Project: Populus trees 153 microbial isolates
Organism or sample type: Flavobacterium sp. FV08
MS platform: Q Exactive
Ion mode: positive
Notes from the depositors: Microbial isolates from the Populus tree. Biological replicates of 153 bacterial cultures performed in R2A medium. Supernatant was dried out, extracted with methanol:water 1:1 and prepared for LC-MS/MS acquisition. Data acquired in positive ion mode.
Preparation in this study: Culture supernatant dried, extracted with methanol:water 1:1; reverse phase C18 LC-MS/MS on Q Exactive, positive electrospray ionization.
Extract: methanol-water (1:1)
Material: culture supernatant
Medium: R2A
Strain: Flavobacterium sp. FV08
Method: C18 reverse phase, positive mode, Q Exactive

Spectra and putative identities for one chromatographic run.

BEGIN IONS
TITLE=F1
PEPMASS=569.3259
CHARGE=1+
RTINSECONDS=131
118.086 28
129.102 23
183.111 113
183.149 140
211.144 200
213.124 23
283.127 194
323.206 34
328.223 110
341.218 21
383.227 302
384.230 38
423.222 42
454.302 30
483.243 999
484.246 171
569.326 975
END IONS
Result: Ion C24H46N6NaO8+, likely [M+Na]+ of C24H46N6O8; structure open. Class: Fatty Acyls.
Peaks:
- 183.111: C7H16N2NaO2+
- 183.149: C10H19N2O+
- 211.144: C11H19N2O2+
- 283.127: C11H20N2NaO5+
- 328.223: C16H30N3O4+
- 383.227: C16H32N4NaO5+
- 423.222: C18H32N4NaO6+
- 483.243: C20H36N4NaO8+ loss of C4H10N2
- 569.326: precursor
Candidates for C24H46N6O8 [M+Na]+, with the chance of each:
- 49% CC(=O)N(O)CCCCCNC(=O)CCC(=O)N(O)CCCCCNC(=O)CCC(=O)N(O)CCCCN
- 6% CC(=O)N(O)CCCCN=C(O)CCC(=O)N(O)CCCCCN=C(O)CCC(=O)N(O)CCCCCN
- 45% not listed

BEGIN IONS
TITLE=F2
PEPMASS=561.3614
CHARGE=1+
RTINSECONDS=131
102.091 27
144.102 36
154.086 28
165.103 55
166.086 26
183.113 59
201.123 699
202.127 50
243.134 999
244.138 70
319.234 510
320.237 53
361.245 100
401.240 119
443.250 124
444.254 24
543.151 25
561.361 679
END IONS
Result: [M+H]+ of deferoxamine (C25H48N6O8); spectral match. CC(=O)N(O)CCCCCNC(=O)CCC(=O)N(O)CCCCCNC(=O)CCC(=O)N(O)CCCCCN.
Peaks:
- 102.091: C5H12NO+
- 144.102: C7H14NO2+
- 154.086: C8H12NO2+
- 165.103: C9H13N2O+
- 166.086: C9H12NO2+
- 183.113: C9H15N2O2+
- 201.123: C9H17N2O3+
- 243.134: C11H19N2O4+
- 319.234: C14H31N4O4+
- 361.245: C16H33N4O5+
- 401.240: C18H33N4O6+
- 443.250: C20H35N4O7+
- 561.361: precursor

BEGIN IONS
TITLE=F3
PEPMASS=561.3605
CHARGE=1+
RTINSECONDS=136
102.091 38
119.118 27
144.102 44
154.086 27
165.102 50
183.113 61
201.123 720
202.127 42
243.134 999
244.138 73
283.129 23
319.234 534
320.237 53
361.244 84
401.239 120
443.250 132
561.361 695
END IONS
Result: Putatively deferoxamine (C25H48N6O8, [M+H]+): CC(=O)N(O)CCCCCNC(=O)CCC(=O)N(O)CCCCCNC(=O)CCC(=O)N(O)CCCCCN. Compound class: Carboxylic acids and derivatives.
Peaks:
- 102.091: C5H12NO+
- 119.118: C5H15N2O+
- 144.102: C7H14NO2+
- 154.086: C8H12NO2+
- 165.102: C9H13N2O+
- 183.113: C9H15N2O2+
- 201.123: C9H17N2O3+
- 243.134: C11H19N2O4+
- 283.129: C13H19N2O5+
- 319.234: C14H31N4O4+
- 361.244: C16H33N4O5+
- 401.239: C18H33N4O6+
- 443.250: C20H35N4O7+
- 561.361: precursor

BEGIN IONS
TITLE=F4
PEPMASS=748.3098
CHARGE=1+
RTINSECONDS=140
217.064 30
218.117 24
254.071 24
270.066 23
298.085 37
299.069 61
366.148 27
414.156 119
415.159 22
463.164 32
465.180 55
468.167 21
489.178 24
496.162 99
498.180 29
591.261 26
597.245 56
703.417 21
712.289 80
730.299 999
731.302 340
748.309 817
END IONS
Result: Unassigned.

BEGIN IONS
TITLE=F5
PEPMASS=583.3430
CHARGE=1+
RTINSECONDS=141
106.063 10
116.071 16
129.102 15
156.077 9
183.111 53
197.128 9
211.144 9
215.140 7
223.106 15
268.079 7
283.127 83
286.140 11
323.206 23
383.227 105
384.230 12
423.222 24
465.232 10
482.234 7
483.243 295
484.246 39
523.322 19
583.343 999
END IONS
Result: [M+Na]+ of C25H48N6O8: deferoxamine, CC(=O)N(O)CCCCCNC(=O)CCC(=O)N(O)CCCCCNC(=O)CCC(=O)N(O)CCCCCN, or an isomer much like it. Class: Fatty Acyls.
Peaks:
- 116.071: C5H10NO2+
- 129.102: C6H13N2O+
- 183.111: C7H16N2NaO2+
- 223.106: C9H16N2NaO3+
- 283.127: C11H20N2NaO5+
- 383.227: C16H32N4NaO5+
- 483.243: C20H36N4NaO8+
- 523.322: C23H44N6NaO6+ loss of C2H4O2
- 583.343: precursor
Candidates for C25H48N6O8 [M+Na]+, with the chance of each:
- 35% deferoxamine, CC(=O)N(O)CCCCCNC(=O)CCC(=O)N(O)CCCCCNC(=O)CCC(=O)N(O)CCCCCN
- 10% CCCC(CNC(=O)CCC(=O)N(O)CCCCCN)N(O)C(=O)CCC(=O)NCCCCCN(O)C(C)=O
- 9% CCC(=O)N(C(=O)N(O)CCCCCN)C(CC)CCN(O)C(=O)CCC(=O)NCCCCCN(O)C(C)=O
- 8% CC(=O)ONCCCCCNC(=O)CCC(=O)N(O)CCCCCNC(=O)CCC(=O)N(O)CCCCCN
- 38% not listed

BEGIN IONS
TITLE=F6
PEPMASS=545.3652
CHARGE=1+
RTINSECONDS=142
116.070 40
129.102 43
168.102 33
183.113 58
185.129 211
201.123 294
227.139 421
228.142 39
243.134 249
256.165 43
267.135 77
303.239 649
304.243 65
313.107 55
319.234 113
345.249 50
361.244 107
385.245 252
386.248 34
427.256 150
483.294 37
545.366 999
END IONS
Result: The ion is C25H49N6O7+. Class: Fatty Acyls.
Peaks:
- 116.070: C5H10NO2+
- 129.102: C6H13N2O+
- 168.102: C9H14NO2+
- 183.113: C9H15N2O2+
- 185.129: C9H17N2O2+
- 201.123: C9H17N2O3+
- 227.139: C11H19N2O3+
- 243.134: C11H19N2O4+
- 256.165: C12H22N3O3+
- 303.239: C14H31N4O3+
- 319.234: C14H31N4O4+
- 345.249: C16H33N4O4+
- 361.244: C16H33N4O5+
- 385.245: C18H33N4O5+
- 427.256: C20H35N4O6+
- 483.294: C22H39N6O6+ loss of C3H10O
- 545.366: precursor

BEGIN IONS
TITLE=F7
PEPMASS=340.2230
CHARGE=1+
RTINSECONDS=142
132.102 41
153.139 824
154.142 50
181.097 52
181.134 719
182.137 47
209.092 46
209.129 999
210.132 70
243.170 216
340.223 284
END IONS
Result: Ion C17H30N3O4+, likely [M+H]+ of C17H29N3O4; structure open.
Peaks:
- 132.102: C6H14NO2+
- 153.139: C9H17N2+
- 181.097: C9H13N2O2+
- 181.134: C10H17N2O+
- 209.092: C10H13N2O3+
- 209.129: C11H17N2O2+
- 243.170: C12H23N2O3+ loss of C5H7NO
- 340.223: precursor

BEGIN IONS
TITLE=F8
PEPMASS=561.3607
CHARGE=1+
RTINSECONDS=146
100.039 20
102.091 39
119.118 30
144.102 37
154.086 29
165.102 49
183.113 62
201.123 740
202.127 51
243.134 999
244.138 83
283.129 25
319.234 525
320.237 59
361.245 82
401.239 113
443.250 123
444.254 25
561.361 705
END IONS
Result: Neutral formula C25H48N6O8 ([M+H]+); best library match deferoxamine, SMILES CC(=O)N(O)CCCCCNC(=O)CCC(=O)N(O)CCCCCNC(=O)CCC(=O)N(O)CCCCCN.
Peaks:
- 100.039: C4H6NO2+
- 102.091: C5H12NO+
- 119.118: C5H15N2O+
- 144.102: C7H14NO2+
- 154.086: C8H12NO2+
- 165.102: C9H13N2O+
- 183.113: C9H15N2O2+
- 201.123: C9H17N2O3+
- 243.134: C11H19N2O4+
- 283.129: C13H19N2O5+
- 319.234: C14H31N4O4+
- 361.245: C16H33N4O5+
- 401.239: C18H33N4O6+
- 443.250: C20H35N4O7+
- 561.361: precursor

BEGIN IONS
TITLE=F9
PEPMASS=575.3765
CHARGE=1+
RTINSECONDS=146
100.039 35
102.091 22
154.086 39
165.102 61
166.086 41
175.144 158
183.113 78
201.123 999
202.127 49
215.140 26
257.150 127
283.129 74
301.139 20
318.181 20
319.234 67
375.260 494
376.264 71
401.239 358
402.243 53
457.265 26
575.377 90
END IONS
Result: Ion C26H51N6O8+, likely [M+H]+ of C26H50N6O8; structure open. Class: Fatty Acyls.
Peaks:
- 165.102: C9H13N2O+
- 166.086: C9H12NO2+
- 175.144: C8H19N2O2+
- 183.113: C9H15N2O2+
- 201.123: C9H17N2O3+
- 257.150: C12H21N2O4+
- 283.129: C13H19N2O5+
- 319.234: C14H31N4O4+
- 375.260: C17H35N4O5+
- 401.239: C18H33N4O6+
- 575.377: precursor
Candidates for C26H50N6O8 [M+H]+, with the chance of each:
- 45% CCC(=O)N(O)CCCCCNC(=O)CCC(=O)N(O)CCCCCNC(=O)CCC(=O)N(O)CCCCCN
- 5% CC(=O)N(O)CCCCCCNC(=O)CCC(=O)N(O)CCCCCNC(=O)CCC(=O)N(O)CCCCCN (in silico)
- 50% not listed

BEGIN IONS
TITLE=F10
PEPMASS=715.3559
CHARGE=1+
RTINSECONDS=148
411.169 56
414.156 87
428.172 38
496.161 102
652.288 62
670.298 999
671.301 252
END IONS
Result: No annotation.

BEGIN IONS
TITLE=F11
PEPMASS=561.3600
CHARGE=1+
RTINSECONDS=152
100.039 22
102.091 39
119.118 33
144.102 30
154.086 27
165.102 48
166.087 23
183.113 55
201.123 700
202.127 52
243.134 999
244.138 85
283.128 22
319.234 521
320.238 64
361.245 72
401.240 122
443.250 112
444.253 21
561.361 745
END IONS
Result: Neutral formula C25H48N6O8 ([M+H]+); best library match deferoxamine, SMILES CC(=O)N(O)CCCCCNC(=O)CCC(=O)N(O)CCCCCNC(=O)CCC(=O)N(O)CCCCCN. Compound class: Organic acids and derivatives / Carboxylic acids and derivatives.
Peaks:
- 100.039: C4H6NO2+
- 102.091: C5H12NO+
- 119.118: C5H15N2O+
- 144.102: C7H14NO2+
- 154.086: C8H12NO2+
- 165.102: C9H13N2O+
- 166.087: C9H12NO2+
- 183.113: C9H15N2O2+
- 201.123: C9H17N2O3+
- 243.134: C11H19N2O4+
- 283.128: C13H19N2O5+
- 319.234: C14H31N4O4+
- 361.245: C16H33N4O5+
- 401.240: C18H33N4O6+
- 443.250: C20H35N4O7+
- 561.361: precursor

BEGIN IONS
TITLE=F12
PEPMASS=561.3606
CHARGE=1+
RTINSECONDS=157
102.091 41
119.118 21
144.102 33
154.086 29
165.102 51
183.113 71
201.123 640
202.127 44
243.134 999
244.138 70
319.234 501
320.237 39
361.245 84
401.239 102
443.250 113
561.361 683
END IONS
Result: Putatively deferoxamine (C25H48N6O8, [M+H]+): CC(=O)N(O)CCCCCNC(=O)CCC(=O)N(O)CCCCCNC(=O)CCC(=O)N(O)CCCCCN.
Peaks:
- 102.091: C5H12NO+
- 119.118: C5H15N2O+
- 144.102: C7H14NO2+
- 154.086: C8H12NO2+
- 165.102: C9H13N2O+
- 183.113: C9H15N2O2+
- 201.123: C9H17N2O3+
- 243.134: C11H19N2O4+
- 319.234: C14H31N4O4+
- 361.245: C16H33N4O5+
- 401.239: C18H33N4O6+
- 443.250: C20H35N4O7+
- 561.361: precursor

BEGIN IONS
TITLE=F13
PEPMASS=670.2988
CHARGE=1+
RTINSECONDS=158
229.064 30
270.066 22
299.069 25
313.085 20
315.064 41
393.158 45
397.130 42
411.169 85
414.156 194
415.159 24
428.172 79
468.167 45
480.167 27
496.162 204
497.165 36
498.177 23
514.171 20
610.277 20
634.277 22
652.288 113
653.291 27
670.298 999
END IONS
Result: Formula only (level 4): ion C32H41FN7O8+; adduct uncertain.
Peaks:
- 229.064: C10H6FN6+
- 313.085: C14H10FN6O2+
- 496.162: C24H23FN5O6+
- 498.177: C24H25FN5O6+
- 610.277: C30H37FN7O6+ loss of C2H4O2
- 634.277: C32H37FN7O6+ loss of 2 H2O
- 652.288: C32H39FN7O7+ loss of H2O
- 670.298: precursor

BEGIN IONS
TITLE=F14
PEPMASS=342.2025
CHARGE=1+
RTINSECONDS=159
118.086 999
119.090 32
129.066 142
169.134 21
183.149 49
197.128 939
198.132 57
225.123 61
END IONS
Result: Ion formula probably C16H28N3O5+.
Peaks:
- 118.086: C5H12NO2+
- 129.066: C5H9N2O2+
- 183.149: C10H19N2O+
- 197.128: C10H17N2O2+
- 225.123: C11H17N2O3+

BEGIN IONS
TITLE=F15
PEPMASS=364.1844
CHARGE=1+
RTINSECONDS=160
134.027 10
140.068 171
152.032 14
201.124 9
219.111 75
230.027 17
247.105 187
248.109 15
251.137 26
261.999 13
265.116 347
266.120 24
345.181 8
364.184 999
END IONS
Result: Ion C16H27N3NaO5+, likely [M+Na]+ of C16H27N3O5; structure open.
Peaks:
- 140.068: C5H11NNaO2+
- 152.032: C5H7NNaO3+
- 219.111: C10H16N2NaO2+
- 247.105: C11H16N2NaO3+
- 251.137: C11H20N2NaO3+
- 265.116: C11H18N2NaO4+ loss of C5H9NO
- 364.184: precursor

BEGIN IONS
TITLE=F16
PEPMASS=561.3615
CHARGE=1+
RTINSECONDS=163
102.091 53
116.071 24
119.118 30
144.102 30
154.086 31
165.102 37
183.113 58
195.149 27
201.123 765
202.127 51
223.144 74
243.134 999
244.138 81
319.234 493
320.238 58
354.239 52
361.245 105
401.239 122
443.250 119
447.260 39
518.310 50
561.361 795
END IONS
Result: Level 2: deferoxamine | C25H48N6O8 | [M+H]+ | CC(=O)N(O)CCCCCNC(=O)CCC(=O)N(O)CCCCCNC(=O)CCC(=O)N(O)CCCCCN. Belongs to Organic acids and derivatives > Carboxylic acids and derivatives.
Peaks:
- 102.091: C5H12NO+
- 119.118: C5H15N2O+
- 144.102: C7H14NO2+
- 154.086: C8H12NO2+
- 165.102: C9H13N2O+
- 183.113: C9H15N2O2+
- 201.123: C9H17N2O3+
- 243.134: C11H19N2O4+
- 319.234: C14H31N4O4+
- 361.245: C16H33N4O5+
- 401.239: C18H33N4O6+
- 443.250: C20H35N4O7+
- 561.361: precursor

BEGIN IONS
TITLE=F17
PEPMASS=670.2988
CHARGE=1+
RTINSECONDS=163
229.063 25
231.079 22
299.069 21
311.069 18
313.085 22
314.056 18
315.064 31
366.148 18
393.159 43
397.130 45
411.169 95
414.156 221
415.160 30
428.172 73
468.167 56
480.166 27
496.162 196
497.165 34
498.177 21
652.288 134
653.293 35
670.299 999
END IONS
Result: Formula only (level 4): ion C35H43ClF2N5O4+; adduct uncertain.
Peaks:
- 299.069: C15H12ClN4O+
- 311.069: C16H12ClN4O+
- 313.085: C16H14ClN4O+
- 315.064: C15H12ClN4O2+
- 393.159: C20H26ClN2O4+
- 397.130: C20H18FN4O4+
- 411.169: C26H26ClF2+
- 468.167: C28H27ClF2O2+•
- 498.177: C27H27ClF2N3O2+
- 652.288: C35H41ClF2N5O3+ loss of H2O
- 670.299: precursor

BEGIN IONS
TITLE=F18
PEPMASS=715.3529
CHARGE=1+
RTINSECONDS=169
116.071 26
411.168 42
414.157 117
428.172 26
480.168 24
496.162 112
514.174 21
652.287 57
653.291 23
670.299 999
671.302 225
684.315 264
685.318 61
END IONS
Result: Unknown.

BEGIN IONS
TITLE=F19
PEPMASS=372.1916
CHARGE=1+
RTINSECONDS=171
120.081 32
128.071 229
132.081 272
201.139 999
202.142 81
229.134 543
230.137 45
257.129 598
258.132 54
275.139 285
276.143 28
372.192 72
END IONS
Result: Ion C20H26N3O4+, likely [M+H]+ of C20H25N3O4; structure open. Class: Carboxylic acids and derivatives.
Peaks:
- 128.071: C6H10NO2+
- 132.081: C9H10N+
- 201.139: C13H17N2+
- 229.134: C14H17N2O+
- 257.129: C15H17N2O2+
- 275.139: C15H19N2O3+ loss of C5H7NO
- 372.192: precursor

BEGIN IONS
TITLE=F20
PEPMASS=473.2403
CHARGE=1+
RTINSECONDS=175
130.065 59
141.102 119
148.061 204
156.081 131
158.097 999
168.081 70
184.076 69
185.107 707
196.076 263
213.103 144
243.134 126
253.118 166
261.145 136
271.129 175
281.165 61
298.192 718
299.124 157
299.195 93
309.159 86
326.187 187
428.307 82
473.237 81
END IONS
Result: Ion C24H33N4O6+, likely [M+H]+ of C24H32N4O6; structure open.
Peaks:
- 130.065: C9H8N+
- 141.102: C7H13N2O+
- 148.061: C5H10NO4+
- 156.081: C11H10N+
- 158.097: C11H12N+
- 168.081: C12H10N+
- 184.076: C12H10NO+
- 185.107: C12H13N2+
- 196.076: C13H10NO+
- 213.103: C13H13N2O+
- 243.134: C11H19N2O4+
- 253.118: C12H17N2O4+
- 261.145: C11H21N2O5+
- 271.129: C12H19N2O5+
- 281.165: C18H21N2O+
- 298.192: C18H24N3O+
- 299.124: C13H19N2O6+
- 309.159: C19H21N2O2+
- 326.187: C19H24N3O2+
- 473.237: precursor

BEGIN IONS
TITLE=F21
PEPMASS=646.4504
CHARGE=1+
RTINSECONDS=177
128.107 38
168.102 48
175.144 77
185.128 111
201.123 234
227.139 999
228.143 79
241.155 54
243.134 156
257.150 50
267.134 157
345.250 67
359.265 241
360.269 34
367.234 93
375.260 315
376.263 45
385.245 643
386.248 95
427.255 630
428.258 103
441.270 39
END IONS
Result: No confident match or formula.

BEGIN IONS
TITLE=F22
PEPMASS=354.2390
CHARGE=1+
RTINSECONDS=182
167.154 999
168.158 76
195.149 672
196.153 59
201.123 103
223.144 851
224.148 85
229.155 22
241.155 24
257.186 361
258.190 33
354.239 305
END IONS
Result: Ion C18H32N3O4+, likely [M+H]+ of C18H31N3O4; structure open. Class: Carboxylic acids and derivatives.
Peaks:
- 167.154: C10H19N2+
- 195.149: C11H19N2O+
- 201.123: C9H17N2O3+
- 223.144: C12H19N2O2+
- 257.186: C13H25N2O3+ loss of C5H7NO
- 354.239: precursor

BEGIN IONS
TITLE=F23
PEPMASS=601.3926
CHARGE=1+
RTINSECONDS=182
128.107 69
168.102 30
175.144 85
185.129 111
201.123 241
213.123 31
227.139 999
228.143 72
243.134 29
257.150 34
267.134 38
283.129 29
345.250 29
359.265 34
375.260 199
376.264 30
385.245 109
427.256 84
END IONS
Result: Ion C28H53N6O8+, likely [M+H]+ of C28H52N6O8; structure open.
Peaks:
- 128.107: C7H14NO+
- 175.144: C8H19N2O2+
- 185.129: C9H17N2O2+
- 201.123: C9H17N2O3+
- 227.139: C11H19N2O3+
- 375.260: C17H35N4O5+
- 385.245: C18H33N4O5+
- 427.256: C20H35N4O6+
Candidates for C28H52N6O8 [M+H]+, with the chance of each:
- 17% CCC(=O)NCCCCCN(O)C(=O)CCC(=O)NCCCCCN(O)C(=O)CCC(=O)NCCCCCNC(C)=O (in silico)
- 6% CC(=O)NCCCCCNC(=O)CCC(=O)N(O)CCCCCNC(=O)CCC(=O)NCCCCCNC(=O)CCO
- 77% not listed

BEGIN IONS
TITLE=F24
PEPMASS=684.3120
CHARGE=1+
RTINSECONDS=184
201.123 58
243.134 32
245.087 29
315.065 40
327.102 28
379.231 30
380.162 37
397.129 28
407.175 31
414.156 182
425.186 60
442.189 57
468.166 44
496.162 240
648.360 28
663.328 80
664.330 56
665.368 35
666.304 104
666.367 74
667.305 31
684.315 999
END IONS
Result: Formula C34H40F3N7O5 ([M+H]+), rings plus double bonds: 17. No structure assigned.
Peaks:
- 201.123: C9H17N2O3+
- 243.134: C11H19N2O4+
- 397.129: C23H17N4O3+
- 407.175: C27H23N2O2+
- 496.162: C27H23F3N2O4+•
- 666.304: C34H39F3N7O4+ loss of H2O
- 684.315: precursor

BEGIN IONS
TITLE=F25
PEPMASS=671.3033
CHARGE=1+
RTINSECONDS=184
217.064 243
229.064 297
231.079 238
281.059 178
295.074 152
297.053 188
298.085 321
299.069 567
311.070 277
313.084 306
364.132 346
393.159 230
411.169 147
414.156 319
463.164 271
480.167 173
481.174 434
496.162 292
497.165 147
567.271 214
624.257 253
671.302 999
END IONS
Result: Unassigned.
